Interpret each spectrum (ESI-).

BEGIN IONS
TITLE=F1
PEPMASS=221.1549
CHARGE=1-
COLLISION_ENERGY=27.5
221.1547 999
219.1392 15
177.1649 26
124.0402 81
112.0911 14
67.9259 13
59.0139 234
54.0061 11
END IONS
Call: The ion is C14H21O2-.
Fragment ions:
  59.0139 C2H3O2-
  177.1649 C13H21- (loss of CO2)
  221.1547 C14H21O2- (precursor)

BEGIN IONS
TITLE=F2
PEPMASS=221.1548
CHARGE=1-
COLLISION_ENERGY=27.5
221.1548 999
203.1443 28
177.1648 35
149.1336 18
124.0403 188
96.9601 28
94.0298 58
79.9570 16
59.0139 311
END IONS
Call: The ion is C14H21O2-.
Fragment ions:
  59.0139 C2H3O2-
  149.1336 C11H17- (loss of C3H4O2)
  177.1648 C13H21- (loss of CO2)
  203.1443 C14H19O- (loss of H2O)
  221.1548 C14H21O2- (precursor)

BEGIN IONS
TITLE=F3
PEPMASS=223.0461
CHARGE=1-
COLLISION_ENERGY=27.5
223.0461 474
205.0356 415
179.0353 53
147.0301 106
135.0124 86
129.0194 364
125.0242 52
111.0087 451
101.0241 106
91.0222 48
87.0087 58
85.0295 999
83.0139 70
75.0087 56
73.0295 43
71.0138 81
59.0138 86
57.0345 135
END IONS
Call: Likely formula C7H12O8 ([M-H]-, ion C7H11O8-). Class: Organooxygen compounds.
Fragment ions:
  57.0345 C3H5O-
  59.0138 C2H3O2-
  71.0138 C3H3O2-
  73.0295 C3H5O2-
  75.0087 C2H3O3-
  83.0139 C4H3O2-
  85.0295 C4H5O2-
  87.0087 C3H3O3-
  101.0241 C4H5O3-
  111.0087 C5H3O3-
  125.0242 C6H5O3- (loss of CH6O5)
  129.0194 C5H5O4- (loss of C2H6O4)
  147.0301 C5H7O5- (loss of C2H4O3)
  205.0356 C7H9O7- (loss of H2O)
  223.0461 C7H11O8- (precursor)
Candidates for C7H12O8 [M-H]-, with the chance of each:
  2,3,5-trihydroxy-4-methoxyhexanedioic acid, COC(C(O)C(=O)O)C(O)C(O)C(=O)O, p=40%
  2,3,5,6-tetrahydroxyheptanedioic acid, O=C(O)C(O)C(O)CC(O)C(O)C(=O)O, p=5%
  2,3,4,5-tetrahydroxy-3-methylhexanedioic acid, CC(O)(C(O)C(=O)O)C(O)C(O)C(=O)O, p=4%
  2,3,4,5-tetrahydroxy-2-methylhexanedioic acid, CC(O)(C(=O)O)C(O)C(O)C(O)C(=O)O, p=3%
  none of these, p=48%

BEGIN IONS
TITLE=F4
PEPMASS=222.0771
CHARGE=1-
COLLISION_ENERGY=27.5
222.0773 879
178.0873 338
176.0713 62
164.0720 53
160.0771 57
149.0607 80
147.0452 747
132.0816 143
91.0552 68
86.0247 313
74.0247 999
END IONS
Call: The ion is C11H12NO4-. Class: Carboxylic acids and derivatives.
Fragment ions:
  74.0247 C2H4NO2-
  86.0247 C3H4NO2-
  91.0552 C7H7-
  132.0816 C9H10N- (loss of C2H2O4)
  147.0452 C9H7O2- (loss of C2H5NO2)
  149.0607 C9H9O2- (loss of C2H3NO2)
  160.0771 C10H10NO- (loss of CH2O3)
  164.0720 C9H10NO2- (loss of C2H2O2)
  176.0713 C10H10NO2- (loss of CH2O2)
  178.0873 C10H12NO2- (loss of CO2)
  222.0773 C11H12NO4- (precursor)

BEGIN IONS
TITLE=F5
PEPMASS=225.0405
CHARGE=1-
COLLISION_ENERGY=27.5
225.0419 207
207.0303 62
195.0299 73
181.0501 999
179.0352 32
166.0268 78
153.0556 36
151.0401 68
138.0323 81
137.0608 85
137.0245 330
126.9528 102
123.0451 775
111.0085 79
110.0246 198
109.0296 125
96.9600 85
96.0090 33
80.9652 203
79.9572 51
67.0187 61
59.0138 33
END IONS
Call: The ion is C10H9O6-. Class: Benzene and substituted derivatives.
Fragment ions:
  67.0187 C4H3O-
  109.0296 C6H5O2-
  111.0085 C5H3O3-
  123.0451 C7H7O2-
  137.0245 C7H5O3- (loss of C3H4O3)
  137.0608 C8H9O2- (loss of C2O4)
  151.0401 C8H7O3- (loss of C2H2O3)
  181.0501 C9H9O4- (loss of CO2)
  195.0299 C9H7O5- (loss of CH2O)
  207.0303 C10H7O5- (loss of H2O)
  225.0419 C10H9O6- (precursor)

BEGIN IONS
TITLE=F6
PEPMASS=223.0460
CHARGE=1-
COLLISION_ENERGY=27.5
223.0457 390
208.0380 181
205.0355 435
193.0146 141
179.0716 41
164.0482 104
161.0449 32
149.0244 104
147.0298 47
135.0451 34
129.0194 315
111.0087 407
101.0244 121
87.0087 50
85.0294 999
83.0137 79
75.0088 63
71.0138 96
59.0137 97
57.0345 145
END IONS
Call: Likely formula C7H12O8 ([M-H]-, ion C7H11O8-). Class: Organooxygen compounds.
Fragment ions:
  57.0345 C3H5O-
  59.0137 C2H3O2-
  71.0138 C3H3O2-
  75.0088 C2H3O3-
  83.0137 C4H3O2-
  85.0294 C4H5O2-
  87.0087 C3H3O3-
  101.0244 C4H5O3-
  111.0087 C5H3O3-
  129.0194 C5H5O4- (loss of C2H6O4)
  147.0298 C5H7O5- (loss of C2H4O3)
  205.0355 C7H9O7- (loss of H2O)
  223.0457 C7H11O8- (precursor)
Candidates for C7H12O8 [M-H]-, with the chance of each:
  2,3,5-trihydroxy-4-methoxyhexanedioic acid, COC(C(O)C(=O)O)C(O)C(O)C(=O)O, p=40%
  2,3,5,6-tetrahydroxyheptanedioic acid, O=C(O)C(O)C(O)CC(O)C(O)C(=O)O, p=5%
  2,3,4,5-tetrahydroxy-3-methylhexanedioic acid, CC(O)(C(O)C(=O)O)C(O)C(O)C(=O)O, p=4%
  2,3,4,5-tetrahydroxy-2-methylhexanedioic acid, CC(O)(C(=O)O)C(O)C(O)C(O)C(=O)O, p=3%
  none of these, p=48%

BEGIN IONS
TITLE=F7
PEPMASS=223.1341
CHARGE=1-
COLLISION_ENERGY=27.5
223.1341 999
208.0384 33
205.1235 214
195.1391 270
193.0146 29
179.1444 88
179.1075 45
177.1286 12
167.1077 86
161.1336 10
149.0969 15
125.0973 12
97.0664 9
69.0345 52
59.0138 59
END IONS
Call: The ion is C13H19O3-. Class: Fatty Acyls.
Fragment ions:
  59.0138 C2H3O2-
  69.0345 C4H5O-
  125.0973 C8H13O- (loss of C5H6O2)
  149.0969 C10H13O- (loss of C3H6O2)
  167.1077 C10H15O2- (loss of C3H4O)
  177.1286 C12H17O- (loss of CH2O2)
  179.1075 C11H15O2- (loss of C2H4O)
  179.1444 C12H19O- (loss of CO2)
  195.1391 C12H19O2- (loss of CO)
  205.1235 C13H17O2- (loss of H2O)
  223.1341 C13H19O3- (precursor)

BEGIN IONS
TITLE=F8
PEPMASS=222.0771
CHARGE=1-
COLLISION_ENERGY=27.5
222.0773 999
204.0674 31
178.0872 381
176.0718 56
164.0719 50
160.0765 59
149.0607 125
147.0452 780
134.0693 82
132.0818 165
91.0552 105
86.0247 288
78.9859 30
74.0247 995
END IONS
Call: The ion is C11H12NO4-. Class: Carboxylic acids and derivatives.
Fragment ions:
  74.0247 C2H4NO2-
  86.0247 C3H4NO2-
  91.0552 C7H7-
  132.0818 C9H10N- (loss of C2H2O4)
  147.0452 C9H7O2- (loss of C2H5NO2)
  149.0607 C9H9O2- (loss of C2H3NO2)
  160.0765 C10H10NO- (loss of CH2O3)
  164.0719 C9H10NO2- (loss of C2H2O2)
  176.0718 C10H10NO2- (loss of CH2O2)
  178.0872 C10H12NO2- (loss of CO2)
  222.0773 C11H12NO4- (precursor)

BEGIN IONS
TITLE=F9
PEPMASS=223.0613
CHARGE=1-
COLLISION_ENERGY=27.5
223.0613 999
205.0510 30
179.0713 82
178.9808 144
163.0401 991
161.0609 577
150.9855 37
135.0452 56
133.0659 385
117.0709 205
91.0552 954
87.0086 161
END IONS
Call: The ion is C11H11O5-.
Fragment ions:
  87.0086 C3H3O3-
  91.0552 C7H7-
  117.0709 C9H9-
  133.0659 C9H9O- (loss of C2H2O4)
  135.0452 C8H7O2- (loss of C3H4O3)
  161.0609 C10H9O2- (loss of CH2O3)
  163.0401 C9H7O3- (loss of C2H4O2)
  179.0713 C10H11O3- (loss of CO2)
  223.0613 C11H11O5- (precursor)

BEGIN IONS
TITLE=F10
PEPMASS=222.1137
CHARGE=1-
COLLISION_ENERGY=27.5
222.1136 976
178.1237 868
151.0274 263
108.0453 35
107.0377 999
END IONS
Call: Likely formula C12H17NO3 ([M-H]-, ion C12H16NO3-). Class: Benzene and substituted derivatives.
Fragment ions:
  107.0377 C6H5NO-•
  151.0274 C7H5NO3-•
  178.1237 C11H16NO- (loss of CO2)
  222.1136 C12H16NO3- (precursor)
Candidates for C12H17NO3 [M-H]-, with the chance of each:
  CCCC(C)Nc1cc(C(=O)O)ccc1O, p=13%
  CCCCCNc1cc(C(=O)O)ccc1O (in silico), p=3%
  none of these, p=84%

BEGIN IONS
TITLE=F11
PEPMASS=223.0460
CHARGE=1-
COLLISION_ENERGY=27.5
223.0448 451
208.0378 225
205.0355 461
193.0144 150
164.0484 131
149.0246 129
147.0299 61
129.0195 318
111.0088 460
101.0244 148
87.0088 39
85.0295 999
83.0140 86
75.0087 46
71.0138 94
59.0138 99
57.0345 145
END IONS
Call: Likely formula C7H12O8 ([M-H]-, ion C7H11O8-). Class: Organooxygen compounds.
Fragment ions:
  57.0345 C3H5O-
  59.0138 C2H3O2-
  71.0138 C3H3O2-
  75.0087 C2H3O3-
  83.0140 C4H3O2-
  85.0295 C4H5O2-
  101.0244 C4H5O3-
  111.0088 C5H3O3-
  129.0195 C5H5O4- (loss of C2H6O4)
  147.0299 C5H7O5- (loss of C2H4O3)
  205.0355 C7H9O7- (loss of H2O)
  223.0448 C7H11O8- (precursor)
Candidates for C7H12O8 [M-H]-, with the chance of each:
  2,3,5-trihydroxy-4-methoxyhexanedioic acid, COC(C(O)C(=O)O)C(O)C(O)C(=O)O, p=40%
  2,3,5,6-tetrahydroxyheptanedioic acid, O=C(O)C(O)C(O)CC(O)C(O)C(=O)O, p=5%
  2,3,4,5-tetrahydroxy-3-methylhexanedioic acid, CC(O)(C(O)C(=O)O)C(O)C(O)C(=O)O, p=4%
  2,3,4,5-tetrahydroxy-2-methylhexanedioic acid, CC(O)(C(=O)O)C(O)C(O)C(O)C(=O)O, p=3%
  none of these, p=48%

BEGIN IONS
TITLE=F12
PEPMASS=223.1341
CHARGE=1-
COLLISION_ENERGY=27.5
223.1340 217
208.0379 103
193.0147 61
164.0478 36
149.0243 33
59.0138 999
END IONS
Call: The ion is C13H19O3-.
Fragment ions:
  59.0138 C2H3O2-
  223.1340 C13H19O3- (precursor)

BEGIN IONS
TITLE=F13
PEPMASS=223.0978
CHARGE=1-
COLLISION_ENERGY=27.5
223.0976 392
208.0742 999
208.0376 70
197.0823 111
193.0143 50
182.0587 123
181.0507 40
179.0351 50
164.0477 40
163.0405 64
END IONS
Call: The ion is C12H15O4-.
Fragment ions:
  163.0405 C9H7O3- (loss of C3H8O)
  179.0351 C9H7O4- (loss of C3H8)
  181.0507 C9H9O4- (loss of C3H6)
  182.0587 C9H10O4-•
  197.0823 C10H13O4- (loss of C2H2)
  208.0742 C11H12O4-•
  223.0976 C12H15O4- (precursor)

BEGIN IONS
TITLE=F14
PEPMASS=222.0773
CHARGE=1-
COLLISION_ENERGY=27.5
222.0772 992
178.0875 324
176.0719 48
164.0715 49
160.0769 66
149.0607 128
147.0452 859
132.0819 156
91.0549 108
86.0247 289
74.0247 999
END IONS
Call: The ion is C11H12NO4-. Class: Carboxylic acids and derivatives.
Fragment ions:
  74.0247 C2H4NO2-
  86.0247 C3H4NO2-
  91.0549 C7H7-
  132.0819 C9H10N- (loss of C2H2O4)
  147.0452 C9H7O2- (loss of C2H5NO2)
  149.0607 C9H9O2- (loss of C2H3NO2)
  160.0769 C10H10NO- (loss of CH2O3)
  164.0715 C9H10NO2- (loss of C2H2O2)
  176.0719 C10H10NO2- (loss of CH2O2)
  178.0875 C10H12NO2- (loss of CO2)
  222.0772 C11H12NO4- (precursor)

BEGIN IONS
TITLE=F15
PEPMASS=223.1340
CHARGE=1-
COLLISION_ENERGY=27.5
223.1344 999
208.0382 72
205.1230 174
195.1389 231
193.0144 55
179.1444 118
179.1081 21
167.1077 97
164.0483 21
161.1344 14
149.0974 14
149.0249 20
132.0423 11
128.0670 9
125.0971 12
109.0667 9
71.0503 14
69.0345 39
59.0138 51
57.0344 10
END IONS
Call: The ion is C13H19O3-. Class: Fatty Acyls.
Fragment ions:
  57.0344 C3H5O-
  59.0138 C2H3O2-
  69.0345 C4H5O-
  71.0503 C4H7O-
  125.0971 C8H13O- (loss of C5H6O2)
  149.0974 C10H13O- (loss of C3H6O2)
  161.1344 C12H17- (loss of CH2O3)
  167.1077 C10H15O2- (loss of C3H4O)
  179.1081 C11H15O2- (loss of C2H4O)
  179.1444 C12H19O- (loss of CO2)
  195.1389 C12H19O2- (loss of CO)
  205.1230 C13H17O2- (loss of H2O)
  223.1344 C13H19O3- (precursor)

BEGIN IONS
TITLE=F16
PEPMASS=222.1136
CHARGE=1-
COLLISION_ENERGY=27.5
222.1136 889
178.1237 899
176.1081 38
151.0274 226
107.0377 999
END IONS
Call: Likely formula C12H17NO3 ([M-H]-, ion C12H16NO3-). Class: Benzene and substituted derivatives.
Fragment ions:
  107.0377 C6H5NO-•
  151.0274 C7H5NO3-•
  178.1237 C11H16NO- (loss of CO2)
  222.1136 C12H16NO3- (precursor)
Candidates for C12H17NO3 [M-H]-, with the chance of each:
  CCCC(C)Nc1cc(C(=O)O)ccc1O, p=13%
  CCCCCNc1cc(C(=O)O)ccc1O (in silico), p=3%
  none of these, p=84%

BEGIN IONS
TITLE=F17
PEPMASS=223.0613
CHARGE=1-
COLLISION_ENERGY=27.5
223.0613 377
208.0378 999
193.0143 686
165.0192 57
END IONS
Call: The ion is C11H11O5-.
Fragment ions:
  165.0192 C8H5O4- (loss of C3H6O)
  193.0143 C9H5O5- (loss of C2H6)
  208.0378 C10H8O5-•
  223.0613 C11H11O5- (precursor)

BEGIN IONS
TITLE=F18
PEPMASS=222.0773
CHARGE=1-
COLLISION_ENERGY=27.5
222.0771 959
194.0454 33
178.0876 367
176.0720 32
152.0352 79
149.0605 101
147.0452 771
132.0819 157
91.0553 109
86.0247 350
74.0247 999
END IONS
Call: The ion is C11H12NO4-. Class: Carboxylic acids and derivatives.
Fragment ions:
  74.0247 C2H4NO2-
  86.0247 C3H4NO2-
  91.0553 C7H7-
  132.0819 C9H10N- (loss of C2H2O4)
  147.0452 C9H7O2- (loss of C2H5NO2)
  149.0605 C9H9O2- (loss of C2H3NO2)
  152.0352 C7H6NO3- (loss of C4H6O)
  178.0876 C10H12NO2- (loss of CO2)
  222.0771 C11H12NO4- (precursor)

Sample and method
Study organism: Coptis chinensis
Mass spectrometer: Q Exactive
Dataset: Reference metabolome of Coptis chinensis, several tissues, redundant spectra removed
